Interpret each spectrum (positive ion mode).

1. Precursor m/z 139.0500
very strong (over 50%): 68.9971 [C3HO2+]; 111.0075
medium (4 to 15%): 55.0181 [C3H3O+]; 129.0180; 139.0499 [C6H7N2O2+ precursor]
Interpretation: Ion C6H7N2O2+, likely [M+H]+ of C6H6N2O2; structure open. tR 3.4 min.
Chance of each structure for C6H6N2O2 [M+H]+: 2-aminonicotinic acid, Nc1ncccc1C(=O)O, p=10%; Urocanic acid, O=C(O)C=Cc1cnc[nH]1, p=10%; 2-methanimidoyl-1H-pyrrole-3-carboxylic acid, N=Cc1[nH]ccc1C(=O)O, p=4%; 1H-diazepine-4-carboxylic acid, O=C(O)C1=CC=CNN=C1, p=4%; 1H-1,4-diazepine-6-carboxylic acid, O=C(O)C1=CNC=CN=C1, p=4%; none of these, p=68%

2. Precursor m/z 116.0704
very strong (over 50%): 116.0704 [C5H10NO2+ precursor]
strong (15 to 50%): 55.0181 [C3H3O+]; 70.0651 [C4H8N+]; 98.0599 [C5H8NO+]
medium (4 to 15%): 55.0545 [C4H7+]; 71.0491 [C4H7O+]; 84.0807; 98.0963; 99.1041
weak (up to 4%): 56.0497 [C3H6N+]; 57.0337 [C3H5O+]; 72.9370; 74.9375
Interpretation: Ion C5H10NO2+, likely [M+H]+ of C5H9NO2; structure open. tR 3.6 min.

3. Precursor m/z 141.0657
very strong (over 50%): 123.0551 [C6H7N2O+]; 141.0654 [C6H9N2O2+ precursor]
strong (15 to 50%): 85.0395 [C3H5N2O+]; 95.0602 [C5H7N2+]; 113.0424
medium (4 to 15%): 57.0450 [C2H5N2+]; 68.0131 [C3H2NO+]; 81.0446 [C4H5N2+]; 95.0126 [C5H3O2+]; 112.0391 [C5H6NO2+]; 113.0345 [C4H5N2O2+]; 113.9633
weak (up to 4%): 67.0291 [C3H3N2+]; 72.9370; 83.0602 [C4H7N2+]; 97.0392 [C4H5N2O+]; 112.9664; 123.0185
Interpretation: Ion C6H9N2O2+, likely [M+H]+ of C6H8N2O2; structure open. tR 3.2 min.

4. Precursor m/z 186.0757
very strong (over 50%): 138.0548 [C7H8NO2+]; 140.1068; 186.0756 [C8H12NO4+ precursor]
strong (15 to 50%): 126.0547 [C6H8NO2+]; 144.0654 [C6H10NO3+]; 168.0651 [C8H10NO3+]
medium (4 to 15%): 84.0444 [C4H6NO+]; 96.0441 [C5H6NO+]; 98.0598 [C5H8NO+]; 112.0214; 127.0387 [C6H7O3+]; 128.0704 [C6H10NO2+]; 140.0164; 168.1017
Interpretation: Composition C8H12NO4+; not identified further. tR 2.9 min.

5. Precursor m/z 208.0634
very strong (over 50%): 163.0057 [C5H7O4S+]; 191.0370 [C7H11O4S+]
medium (4 to 15%): 113.0232 [C5H5O3+]; 173.0268 [C7H9O3S+]; 208.0613 [C7H14NO4S+ precursor]
Interpretation: Composition C7H14NO4S+; not identified further. Another ion of the same compound would help confirm this. tR 3.5 min.

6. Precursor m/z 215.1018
very strong (over 50%): 215.1023 [C9H15N2O4+ precursor]
strong (15 to 50%): 171.0762 [C7H11N2O3+]
medium (4 to 15%): 169.0968 [C8H13N2O2+]
weak (up to 4%): 96.0676; 125.0706 [C6H9N2O+]; 153.1021 [C8H13N2O+]; 197.0920 [C9H13N2O3+]
Interpretation: Ion C9H15N2O4+, likely [M+H]+ of C9H14N2O4; structure open. tR 2.8 min.
Chance of each structure for C9H14N2O4 [M+H]+: CC(O)C(O)(Cc1cncn1C)C(=O)O (in silico), p=12%; none of these, p=88%

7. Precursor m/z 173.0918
very strong (over 50%): 116.0704 [C5H10NO2+]
strong (15 to 50%): 70.0651 [C4H8N+]; 173.0918 [C7H13N2O3+ precursor]
medium (4 to 15%): 127.0864 [C6H11N2O+]
Interpretation: Glycyl-L-proline, NCC(=O)N1CCCC1C(=O)O or a close isomer (C7H12N2O3, [M+H]+). Class: Carboxylic acids and derivatives. tR 2.6 min.
Chance of each structure for C7H12N2O3 [M+H]+: Glycyl-L-proline, NCC(=O)N1CCCC1C(=O)O, p=90%; none of these, p=10%

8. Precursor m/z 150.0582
very strong (over 50%): 56.0497 [C3H6N+]; 104.0527 [C4H10NS+]; 133.0316 [C5H9O2S+]
strong (15 to 50%): 61.0108 [C2H5S+]; 102.0549 [C4H8NO2+]; 150.0568 [C5H12NO2S+ precursor]
medium (4 to 15%): 74.0599 [C3H8NO+]; 87.0262 [C4H7S+]
Interpretation: [M+H]+ of Methionine (C5H11NO2S); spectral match. S(C)CCC(N)C(=O)O. Class: Organic acids and derivatives / Carboxylic acids and derivatives. tR 2.7 min.

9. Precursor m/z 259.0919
very strong (over 50%): 70.0287 [C3H4NO+]; 153.0656 [C7H9N2O2+]; 167.0811 [C8H11N2O2+]; 195.0762 [C9H11N2O3+]; 213.0866 [C9H13N2O4+]
strong (15 to 50%): 199.0708 [C8H11N2O4+]
medium (4 to 15%): 84.0444 [C4H6NO+]; 126.0661; 127.0501 [C5H7N2O2+]; 127.0699; 142.0861 [C7H12NO2+]; 185.0917 [C8H13N2O3+]; 213.1224; 241.0811 [C10H13N2O5+]; 241.1303
Interpretation: Ion C10H15N2O6+, likely [M+H]+ of C10H14N2O6; structure open. Class: Carboxylic acids and derivatives. tR 3.0 min.
Chance of each structure for C10H14N2O6 [M+H]+: O=C(O)CCC1N=C(O)C(CCC(=O)O)N=C1O, p=13%; none of these, p=87%

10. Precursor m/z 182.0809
very strong (over 50%): 87.0439 [C4H7O2+]; 96.0442 [C5H6NO+]; 182.0808 [C9H12NO3+ precursor]
strong (15 to 50%): 139.9819
medium (4 to 15%): 82.0367; 116.9659; 164.0705 [C9H10NO2+]
weak (up to 4%): 100.0472; 136.0753 [C8H10NO+]
Interpretation: Composition C9H12NO3+; not identified further. tR 3.6 min.
Chance of each structure for C9H11NO3 [M+H]+: 4-(4-oxo-1-pyridinyl)butanoic acid, O=C(O)CCCn1ccc(=O)cc1, p=37%; O=C([O-])CCC[n+]1cccc(O)c1 (in silico), p=3%; none of these, p=60%

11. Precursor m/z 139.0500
very strong (over 50%): 121.0394 [C6H5N2O+]; 139.0500 [C6H7N2O2+ precursor]
medium (4 to 15%): 93.0446 [C5H5N2+]; 95.0602 [C5H7N2+]
Interpretation: [M+H]+ of Urocanic acid (C6H6N2O2); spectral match. O=C(O)C=Cc1c[nH]cn1. Belongs to Organoheterocyclic compounds > Azoles. tR 2.7 min.

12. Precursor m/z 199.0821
very strong (over 50%): 181.0717 [C7H9N4O2+]
strong (15 to 50%): 157.0718 [C5H9N4O2+]
Interpretation: Ion C7H11N4O3+, likely [M+H]+ of C7H10N4O3; structure open. Class: Organonitrogen compounds. tR 2.7 min.
Chance of each structure for C7H10N4O3 [M+H]+: 5-Acetylamino-6-amino-3-methyluracil, CC(=O)Nc1c(N)[nH]c(=O)n(C)c1=O, p=30%; 6-amino-5[N-methylformylamino]-1-methyluracil, CC(=O)Nc1c(O)nc(=O)n(C)c1N, p=5%; 2-hydroxy-1,7-dimethyl-3,9-dihydro-2H-purine-6,8-dione, CN1C(=O)c2c([nH]c(=O)n2C)NC1O, p=4%; none of these, p=61%

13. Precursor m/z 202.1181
very strong (over 50%): 70.0651 [C4H8N+]; 202.1188 [C8H16N3O3+ precursor]
strong (15 to 50%): 71.0603 [C3H7N2+]; 158.1286 [C7H16N3O+]
medium (4 to 15%): 71.0491; 88.0756; 140.1180 [C7H14N3+]
weak (up to 4%): 88.0868 [C3H10N3+]; 174.1235 [C7H16N3O2+]
Interpretation: [M+H]+ of C8H15N3O3. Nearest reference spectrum 2-Oxo-5-(3,3-dimethylguanidine-1-yl)pentanoic acid, CN(C)C(=N)NCCCC(=O)C(=O)O; the fit is partial, so an isomer is as likely. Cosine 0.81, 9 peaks. tR 3.7 min.

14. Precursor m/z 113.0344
very strong (over 50%): 113.0344 [C4H5N2O2+ precursor]
strong (15 to 50%): 70.0287 [C3H4NO+]
medium (4 to 15%): 67.0543; 85.0395; 96.0078 [C4H2NO2+]
weak (up to 4%): 67.0180; 69.0335; 69.0448 [C3H5N2+]; 70.0650; 71.0493; 71.9292; 71.9402; 83.0490; 85.0285; 95.0126; 95.0238 [C4H3N2O+]; 95.0490; 95.0602
Interpretation: Tentative: Uracil (C4H4N2O2, [M+H]+), O=c1cc[nH]c(=O)[nH]1, or a close isomer. (Organoheterocyclic compounds > Diazines). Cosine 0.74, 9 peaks. tR 3.1 min.

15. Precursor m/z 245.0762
very strong (over 50%): 125.0344 [C5H5N2O2+]; 191.0448 [C9H7N2O3+]; 209.0553 [C9H9N2O4+]
strong (15 to 50%): 155.0449 [C6H7N2O3+]; 167.0448 [C7H7N2O3+]; 179.0448 [C8H7N2O3+]
medium (4 to 15%): 70.0651; 139.0504 [C6H7N2O2+]; 148.0392 [C8H6NO2+]; 163.0500 [C8H7N2O2+]; 166.0497 [C8H8NO3+]; 181.0605 [C8H9N2O3+]; 245.0762 [C9H13N2O6+ precursor]
Interpretation: Pseudouridine, C9H12N2O6, [M+H]+, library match (level 2). SMILES C1(O)C(c2cnc(O)nc2O)OC(CO)C1O. Class: Nucleosides, nucleotides, and analogues > Nucleoside and nucleotide analogues. tR 2.7 min.

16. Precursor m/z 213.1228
very strong (over 50%): 84.0806 [C5H10N+]; 167.1176 [C9H15N2O+]
strong (15 to 50%): 213.1231 [C10H17N2O3+ precursor]
medium (4 to 15%): 82.0650 [C5H8N+]; 84.0441 [C4H6NO+]; 100.0757 [C5H10NO+]; 110.0598 [C6H8NO+]; 149.1073 [C9H13N2+]
Interpretation: Ion C10H17N2O3+, likely [M+H]+ of C10H16N2O3; structure open. Class: Carboxylic acids and derivatives. tR 2.9 min.

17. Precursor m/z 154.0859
very strong (over 50%): 154.0860 [C8H12NO2+ precursor]
strong (15 to 50%): 137.0596 [C8H9O2+]
medium (4 to 15%): 108.0442 [C6H6NO+]; 126.0548 [C6H8NO2+]; 136.0755 [C8H10NO+]
weak (up to 4%): 70.0651 [C4H8N+]; 72.0444 [C3H6NO+]; 95.0600; 108.0806 [C7H10N+]; 110.0601 [C6H8NO+]; 112.0392 [C5H6NO2+]; 126.0914 [C7H12NO+]; 136.0393; 136.0490; 136.0863
Interpretation: Composition C8H12NO2+; not identified further. tR 3.0 min.

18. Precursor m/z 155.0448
very strong (over 50%): 155.0448 [C6H7N2O3+ precursor]
strong (15 to 50%): 84.0443 [C4H6NO+]; 112.0391 [C5H6NO2+]
medium (4 to 15%): 68.0495 [C4H6N+]; 95.0602; 127.0500 [C5H7N2O2+]; 137.0708
weak (up to 4%): 56.0497 [C3H6N+]; 69.0335 [C4H5O+]; 69.0447 [C3H5N2+]; 70.0651; 94.0287 [C5H4NO+]; 96.0634; 109.0395 [C5H5N2O+]; 110.0235 [C5H4NO2+]; 128.0339 [C5H6NO3+]; 130.0498
Interpretation: Composition C6H7N2O3+; not identified further. tR 2.7 min.

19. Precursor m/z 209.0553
very strong (over 50%): 125.0344 [C5H5N2O2+]; 191.0448 [C9H7N2O3+]; 209.0554 [C9H9N2O4+ precursor]
strong (15 to 50%): 163.0499 [C8H7N2O2+]; 167.0449 [C7H7N2O3+]
medium (4 to 15%): 100.0392 [C4H6NO2+]; 120.0442 [C7H6NO+]; 139.0500 [C6H7N2O2+]; 148.0390 [C8H6NO2+]; 166.0496 [C8H8NO3+]; 181.0604 [C8H9N2O3+]
Interpretation: Composition C9H9N2O4+; not identified further. tR 2.7 min.

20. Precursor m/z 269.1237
very strong (over 50%): 110.0711 [C5H8N3+ histidine immonium]; 156.0764 [C6H10N3O2+]
strong (15 to 50%): 269.1236 [C11H17N4O4+ precursor]
medium (4 to 15%): 114.0547 [C5H8NO2+]; 210.0868 [C9H12N3O3+]; 223.1183 [C10H15N4O2+]; 251.1132 [C11H15N4O3+]
Interpretation: [M+H]+ of N-Acetyl-L-carnosine (C11H16N4O4); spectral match. CC(=O)NCCC(=O)NC(Cc1cnc[nH]1)C(=O)O. Compound class: Organic acids and derivatives / Peptidomimetics. tR 2.7 min.

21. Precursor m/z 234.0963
very strong (over 50%): 216.0863 [C9H14NO5+]
strong (15 to 50%): 130.0498 [C5H8NO3+]; 152.0704 [C8H10NO2+]; 234.0964 [C9H16NO6+ precursor]
medium (4 to 15%): 84.0443 [C4H6NO+]; 114.0549 [C5H8NO2+]; 124.0756 [C7H10NO+]; 142.0499 [C6H8NO3+]; 170.0810 [C8H12NO3+]; 188.0916 [C8H14NO4+]; 193.0968; 198.0759 [C9H12NO4+]
Interpretation: Ion C9H16NO6+, likely [M+H]+ of C9H15NO6; structure open. tR 2.8 min.
Chance of each structure for C9H15NO6 [M+H]+: O=C(O)C1CCC(=O)N1CC(O)C(O)CO (in silico), p=11%; O=C(O)C1CC(=O)N(C(CO)(CO)CO)C1, p=4%; none of these, p=85%

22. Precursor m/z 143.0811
very strong (over 50%): 125.0708 [C6H9N2O+]
strong (15 to 50%): 56.9651; 82.0649 [C5H8N+]; 108.0443 [C6H6NO+]; 126.0547 [C6H8NO2+]; 143.0806 [C6H11N2O2+ precursor]
medium (4 to 15%): 69.0334 [C4H5O+]; 72.9371; 80.0495 [C5H6N+]; 83.0320; 84.0444 [C4H6NO+]; 84.0806 [C5H10N+]; 97.0283 [C5H5O2+]; 100.0584; 125.0232; 126.0911
Interpretation: Composition C6H11N2O2+; not identified further. tR 3.5 min.

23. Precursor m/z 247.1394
very strong (over 50%): 247.1396 [C9H19N4O4+ precursor]
strong (15 to 50%): 175.1188 [C6H15N4O2+]; 188.0915 [C8H14NO4+]
medium (4 to 15%): 115.0864 [C5H11N2O+]; 187.1075 [C8H15N2O3+]
weak (up to 4%): 60.0558; 70.0650 [C4H8N+]; 112.0868 [C5H10N3+]; 113.0708 [C5H9N2O+]; 114.0547; 116.0705 [C5H10NO2+]; 142.0862 [C7H12NO2+]; 144.1016 [C7H14NO2+]; 158.0923 [C6H12N3O2+]; 201.1219; 213.0866; 229.1298 [C9H17N4O3+]; 230.1133 [C9H16N3O4+]
Interpretation: Level 3: related to the [M+H]+ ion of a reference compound, CCC(=O)NC(CCCN=C(N)N)C(=O)O, with +O (+15.9949 Da). Likely C9H18N4O4, observed as [M+H]+. Probably an extra oxygen (hydroxylated or oxidized form); the site is not known. The scaffold is a hypothesis. tR 2.7 min.

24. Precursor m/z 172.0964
very strong (over 50%): 126.0911 [C7H12NO+]; 172.0965 [C8H14NO3+ precursor]
strong (15 to 50%): 108.0806 [C7H10N+]; 126.0549 [C6H8NO2+]; 154.0861 [C8H12NO2+]
medium (4 to 15%): 60.0446 [C2H6NO+]; 84.0443 [C4H6NO+]; 84.0807 [C5H10N+]; 86.0600 [C4H8NO+]; 114.0549 [C5H8NO2+]; 114.0657; 130.0496 [C5H8NO3+]; 136.0755 [C8H10NO+]; 154.1220
weak (up to 4%): 87.0440 [C4H7O2+]; 89.0709; 112.0755 [C6H10NO+]; 154.0498
Interpretation: Composition C8H14NO3+; not identified further. tR 2.8 min.

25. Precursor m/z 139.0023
very strong (over 50%): 68.9971 [C3HO2+]; 111.0075 [C5H3O3+]
medium (4 to 15%): 55.0181 [C3H3O+]; 122.0598; 129.0180; 139.0024 [C6H3O4+ precursor]
Interpretation: Composition C6H3O4+; not identified further. tR 3.0 min.
Chance of each structure for C6H4O5 [M+H-H2O]+: 2-hydroxy-6-oxopyran-4-carboxylic acid, O=C(O)c1cc(O)oc(=O)c1, p=5%; 4-hydroxy-6-oxopyran-3-carboxylic acid, O=C(O)c1coc(=O)cc1O, p=5%; 4-hydroxy-6-oxopyran-2-carboxylic acid, O=C(O)c1cc(O)cc(=O)o1, p=4%; none of these, p=86%

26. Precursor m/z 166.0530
very strong (over 50%): 74.0236 [C2H4NO2+]
strong (15 to 50%): 56.0497 [C3H6N+]; 75.0263; 102.0549 [C4H8NO2+]; 149.0266 [C5H9O3S+]; 166.0523 [C5H12NO3S+ precursor]
medium (4 to 15%): 109.0760; 114.0547; 120.0807
Interpretation: [M+H]+ of Methionine sulfoxide (C5H11NO3S); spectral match. CS(=O)CCC(N)C(=O)O. Class: Organic acids and derivatives > Carboxylic acids and derivatives. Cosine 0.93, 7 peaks. tR 2.8 min.

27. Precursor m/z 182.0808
very strong (over 50%): 87.0439 [C4H7O2+]; 96.0442 [C5H6NO+]; 182.0809 [C9H12NO3+ precursor]
strong (15 to 50%): 56.0497 [C3H6N+]; 136.0426; 164.0702 [C9H10NO2+]
medium (4 to 15%): 113.0459; 116.9659; 139.9819
Interpretation: Composition C9H12NO3+; not identified further. tR 3.3 min.
Chance of each structure for C9H11NO3 [M+H]+: 4-(4-oxo-1-pyridinyl)butanoic acid, O=C(O)CCCn1ccc(=O)cc1, p=37%; O=C([O-])CCC[n+]1cccc(O)c1 (in silico), p=3%; none of these, p=60%

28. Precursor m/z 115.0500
very strong (over 50%): 87.0552 [C3H7N2O+]
strong (15 to 50%): 115.0500 [C4H7N2O2+ precursor]
medium (4 to 15%): 55.0181 [C3H3O+]; 55.9346; 59.0494 [C3H7O+]; 69.0336; 70.0651; 72.0443 [C3H6NO+]; 72.9369; 73.0476; 86.0709; 105.0852
Interpretation: Ion C4H7N2O2+, likely [M+H]+ of C4H6N2O2; structure open. tR 3.5 min.
Chance of each structure for C4H6N2O2 [M+H]+: 2,5-Diketopiperazine, OC1=NCC(O)=NC1, p=6%; Dioxy-creatinine, CN1CC(O)=NC1=O, p=6%; none of these, p=88%

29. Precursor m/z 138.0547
very strong (over 50%): 96.0442 [C5H6NO+]; 138.0548 [C7H8NO2+ precursor]
strong (15 to 50%): 69.0335 [C4H5O+]
medium (4 to 15%): 68.9971 [C3HO2+]; 82.0650 [C5H8N+]; 97.0283 [C5H5O2+]; 110.0599 [C6H8NO+]; 111.0075
Interpretation: Composition C7H8NO2+; not identified further. tR 2.8 min.

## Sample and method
Organism: Homo sapiens
Run details: method: LC-MS/MS positive, data-dependent MS2 setting IE2; material: urine; treatment: smokers
Title: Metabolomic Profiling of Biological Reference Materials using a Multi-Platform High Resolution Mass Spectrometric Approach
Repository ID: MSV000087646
